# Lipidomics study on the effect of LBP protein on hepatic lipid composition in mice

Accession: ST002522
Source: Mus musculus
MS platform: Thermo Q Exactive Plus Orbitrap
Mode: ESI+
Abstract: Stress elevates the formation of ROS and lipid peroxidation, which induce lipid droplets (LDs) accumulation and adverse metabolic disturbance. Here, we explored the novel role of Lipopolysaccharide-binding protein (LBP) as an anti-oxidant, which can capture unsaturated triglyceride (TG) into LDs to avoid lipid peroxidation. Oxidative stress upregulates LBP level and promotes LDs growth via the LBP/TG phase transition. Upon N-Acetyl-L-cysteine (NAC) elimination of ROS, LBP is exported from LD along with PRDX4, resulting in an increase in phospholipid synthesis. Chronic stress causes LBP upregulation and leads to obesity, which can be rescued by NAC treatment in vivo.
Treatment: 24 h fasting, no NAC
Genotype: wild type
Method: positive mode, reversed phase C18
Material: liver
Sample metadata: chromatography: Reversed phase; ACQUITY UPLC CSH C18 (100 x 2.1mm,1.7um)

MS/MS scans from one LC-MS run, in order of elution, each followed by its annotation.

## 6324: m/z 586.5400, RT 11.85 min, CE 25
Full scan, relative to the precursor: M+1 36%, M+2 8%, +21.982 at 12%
[81.0701,521] C6H9+
[83.0858,532] C6H11+
[85.1015,455] C6H13+
[95.0859,810] C7H11+
[109.1012,507] C8H13+
[239.2356,920]
[313.2727,8417]
[551.5021,9999] C35H67O4+ (loss of H2O + NH3)
Best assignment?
Level 3: DG 16:0_16:0 | C35H68O5 | [M+NH4]+. The spectrum gives chain length, not branching or attachment site.

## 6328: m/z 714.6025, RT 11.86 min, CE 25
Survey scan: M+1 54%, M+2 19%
[79.0546,618] C6H7+
[81.0704,2090] C6H9+
[83.0857,1018] C6H11+
[93.0699,851] C7H9+
[95.0856,1985] C7H11+
[97.1012,763] C7H13+
[105.0698,668] C8H9+
[107.0854,936] C8H11+
[109.1013,1223] C8H13+
[111.1171,565] C8H15+
[119.0852,825] C9H11+
[121.1009,1782] C9H13+
[123.1169,629] C9H15+
[131.0850,1144] C10H11+
[133.1011,695] C10H13+
[135.1163,1506] C10H15+
[145.1008,909] C11H13+
[149.1322,765] C11H17+
[159.1161,671]
[161.1323,495] C12H17+
[173.1325,547] C13H17+
[175.1479,655] C13H19+
[187.1479,478] C14H19+
[189.1630,472]
[201.1633,698] C15H21+
[265.2525,531] C18H33O+
[301.2178,548] C20H29O2+
[337.2727,1166]
[339.2884,9999]
[341.2827,2279]
[365.3040,903]
[389.3050,677] C25H41O3+
[415.3192,4499]
[417.3354,525] C27H45O3+
[679.5667,1970] C45H75O4+ (loss of H2O + NH3)
[697.5711,783]
Identity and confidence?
diacylglycerol; DG 18:1_24:5; C45H76O5; [M+NH4]+.

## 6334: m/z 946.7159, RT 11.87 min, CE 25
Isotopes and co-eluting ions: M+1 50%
[252.2678,940]
[264.2679,9999] C18H34N+
[282.2784,1254]
[586.5909,1087] C40H76NO+
[604.6020,3654] C40H78NO2+
[928.7056,868]
What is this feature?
Likely formula C52H99NO13 ([M+H]+, ion C52H100NO13+). Class: Sphingolipids. Estimated probability 1.00.

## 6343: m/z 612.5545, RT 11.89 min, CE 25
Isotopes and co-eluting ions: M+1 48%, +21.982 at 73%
[81.0703,683] C6H9+
[83.0860,744] C6H11+
[85.1015,489] C6H13+
[95.0858,1042] C7H11+
[97.1014,699] C7H13+
[109.1013,810] C8H13+
[239.2363,551]
[264.2679,2854] C18H34N+
[265.2517,609]
[313.2728,8788]
[339.2885,8827] C21H39O3+
[577.5175,9999] C37H69O4+ (loss of H2O + NH3)
Which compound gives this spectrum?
Ion formula C37H74NO5+; adduct and structure open. Estimated probability 1.00.

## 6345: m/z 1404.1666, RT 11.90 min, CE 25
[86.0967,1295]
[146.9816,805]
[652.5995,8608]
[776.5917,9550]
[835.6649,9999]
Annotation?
Unassigned.

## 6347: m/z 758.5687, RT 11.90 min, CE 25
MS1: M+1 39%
[184.0730,9999] C5H15NO4P+
[758.5682,472] precursor
Which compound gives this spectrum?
PC 34:2, C42H80NO8P, [M+H]+; phosphatidylcholine by its class-specific fragments. Sum composition; the individual chains are not resolved.

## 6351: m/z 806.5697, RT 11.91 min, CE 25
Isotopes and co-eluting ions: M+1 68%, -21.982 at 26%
[86.0969,426] C5H12N+
[184.0730,9999] C5H15NO4P+
[806.5662,434] precursor
Annotation?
[M+H]+ of PC 38:6, C46H80NO8P. Estimated probability 0.96.

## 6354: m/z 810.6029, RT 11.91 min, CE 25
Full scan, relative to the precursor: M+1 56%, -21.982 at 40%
[86.0968,925] C5H12N+
[146.9815,487]
[184.0729,9999] C5H15NO4P+
[626.5844,554]
[627.5872,3921] C39H80O3P+ (loss of C7H5NO5)
[751.5795,3296]
What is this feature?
Likely formula C46H84NO8P ([M+H]+, ion C46H85NO8P+). Class: Glycerophospholipids. Estimated probability 0.96.

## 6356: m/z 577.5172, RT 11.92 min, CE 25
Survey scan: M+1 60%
[79.0546,126] C6H7+
[81.0703,1423] C6H9+
[83.0859,1382] C6H11+
[85.1016,815] C6H13+
[93.0702,216] C7H9+
[95.0858,2051] C7H11+
[97.1014,967] C7H13+
[107.0856,171] C8H11+
[109.1013,1284] C8H13+
[111.1169,428] C8H15+
[121.1012,624] C9H13+
[123.1168,608] C9H15+
[125.1323,147] C9H17+
[135.1166,599] C10H15+
[137.1323,309] C10H17+
[149.1322,322] C11H17+
[151.1478,220] C11H19+
[163.1476,129] C12H19+
[165.1635,191] C12H21+
[221.2261,102] C16H29+
[239.2363,741] C16H31O+
[247.2416,353] C18H31+
[265.2518,876]
[577.5173,9999] precursor
Which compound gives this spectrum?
Ion formula C37H69O4+; adduct and structure open. Class: Glycerolipids. Estimated probability 1.00.

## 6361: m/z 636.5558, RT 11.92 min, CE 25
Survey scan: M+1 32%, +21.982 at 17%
[81.0703,1022] C6H9+
[83.0860,772] C6H11+
[95.0859,1158] C7H11+
[97.1014,563] C7H13+
[109.1012,895] C8H13+
[121.1011,677] C9H13+
[123.1167,477] C9H15+
[135.1166,534] C10H15+
[245.2250,556]
[263.2366,606] C18H31O+
[265.2512,468]
[337.2726,9926]
[339.2883,9999]
[601.5181,6786] C39H69O4+ (loss of H2O + NH3)
Identity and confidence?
Fragments are those of a diacylglycerol. Mass fits DG 18:1_18:2, C39H70O5, as [M+NH4]+.

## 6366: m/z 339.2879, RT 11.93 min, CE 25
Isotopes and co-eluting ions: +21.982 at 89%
[79.0547,160] C6H7+
[81.0703,1031] C6H9+
[83.0859,1349] C6H11+
[85.0650,61] C5H9O+
[85.1015,243] C6H13+
[93.0702,355] C7H9+
[95.0858,1378] C7H11+
[97.0649,220] C6H9O+
[97.1014,1065] C7H13+
[107.0856,361] C8H11+
[109.1012,781] C8H13+
[111.0806,200] C7H11O+
[111.1169,449] C8H15+
[113.0963,63] C7H13O+
[121.1011,829] C9H13+
[123.1167,315] C9H15+
[125.0960,151] C8H13O+
[125.1325,100] C9H17+
[135.1166,819] C10H15+
[137.1323,133] C10H17+
[139.1115,191] C9H15O+
[149.1321,422] C11H17+ (loss of C10H22O3)
[151.1479,134] C11H19+ (loss of C10H20O3)
[153.1268,142] C10H17O+ (loss of C11H22O2)
[163.1477,215] C12H19+ (loss of C9H20O3)
[165.1640,145] C12H21+ (loss of C9H18O3)
[167.1427,61] C11H19O+ (loss of C10H20O2)
[177.1638,133] C13H21+ (loss of C8H18O3)
[191.1790,69] C14H23+ (loss of C7H16O3)
[247.2414,334] C18H31+ (loss of C3H8O3)
[265.2520,427] C18H33O+ (loss of C3H6O2)
[339.2884,9999] precursor
What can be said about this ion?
Ion formula C21H39O3+; adduct and structure open. Class: Glycerolipids. May be an in-source fragment. Estimated probability 1.00.

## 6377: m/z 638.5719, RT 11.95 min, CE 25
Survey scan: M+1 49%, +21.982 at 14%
[95.0859,513] C7H11+
[265.2521,611] C18H33O+
[339.2884,9999]
[603.5336,4331] C39H71O4+ (loss of H2O + NH3)
What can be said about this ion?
Lipid: DG 18:1_18:1 (C39H72O5, [M+NH4]+). Chain lengths come from the fragments; sn-positions and double-bond positions are open.

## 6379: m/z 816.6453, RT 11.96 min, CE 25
[86.0968,417] C5H12N+
[184.0729,9999] C5H15NO4P+
[185.0763,1883]
[186.0773,1377] C8H12NO4+
Which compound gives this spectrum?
Likely formula C46H90NO8P ([M+H]+, ion C46H91NO8P+). Class: Glycerophospholipids. Estimated probability 1.00.

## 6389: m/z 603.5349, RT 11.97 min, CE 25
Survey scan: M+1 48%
[79.0546,252] C6H7+
[81.0703,1676] C6H9+
[83.0859,1444] C6H11+
[85.0651,132] C5H9O+
[85.1015,224] C6H13+
[93.0702,341] C7H9+
[95.0858,2160] C7H11+
[97.0651,119] C6H9O+
[97.1014,1262] C7H13+
[99.0809,118] C6H11O+
[107.0857,372] C8H11+
[109.1013,1329] C8H13+
[111.0805,128] C7H11O+
[111.1169,612] C8H15+
[113.0961,96] C7H13O+
[121.1012,1184] C9H13+
[123.1167,487] C9H15+
[125.0961,87] C8H13O+
[125.1326,124] C9H17+
[135.1166,1111] C10H15+
[137.1324,217] C10H17+
[139.1114,118] C9H15O+
[149.1322,605] C11H17+
[150.8763,122]
[151.1478,254] C11H19+
[153.1269,106] C10H17O+
[163.1478,246] C12H19+
[165.1634,213] C12H21+
[177.1632,111] C13H21+
[193.0128,107]
[247.2415,581] C18H31+
[265.2520,1593] C18H33O+
[305.1375,411]
[333.1687,1183]
[339.2882,151]
[603.5333,9999] precursor
What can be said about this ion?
Ion formula C39H71O4+; adduct and structure open. Class: Glycerolipids. Estimated probability 1.00.

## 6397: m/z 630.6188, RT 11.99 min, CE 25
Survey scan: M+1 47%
[81.0703,419] C6H9+
[95.0858,410] C7H11+
[264.2679,4057] C18H34N+
[282.2786,512] C18H36NO+
[390.3723,1777] C26H48NO+
[612.6072,9999] C42H78NO+ (loss of H2O)
[630.6216,6142] precursor
Identity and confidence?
Lipid: Cer 18:1;O2/24:1 (C42H81NO3, [M+H-H2O]+).

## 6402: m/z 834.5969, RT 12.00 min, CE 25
[86.0968,431] C5H12N+
[184.0730,9999] C5H15NO4P+
[834.5981,547] precursor
Best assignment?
Likely formula C48H84NO8P ([M+H]+, ion C48H85NO8P+). Estimated probability 1.00.

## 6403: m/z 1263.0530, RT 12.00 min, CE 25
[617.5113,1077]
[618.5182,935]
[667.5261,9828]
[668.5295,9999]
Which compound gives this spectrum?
Unassigned.

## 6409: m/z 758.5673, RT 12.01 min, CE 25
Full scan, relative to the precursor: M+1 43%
[184.0729,9999] C5H15NO4P+
[758.5673,508] precursor
Identity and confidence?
[M+H]+ of PC 34:2, C42H80NO8P. Estimated probability 0.99.
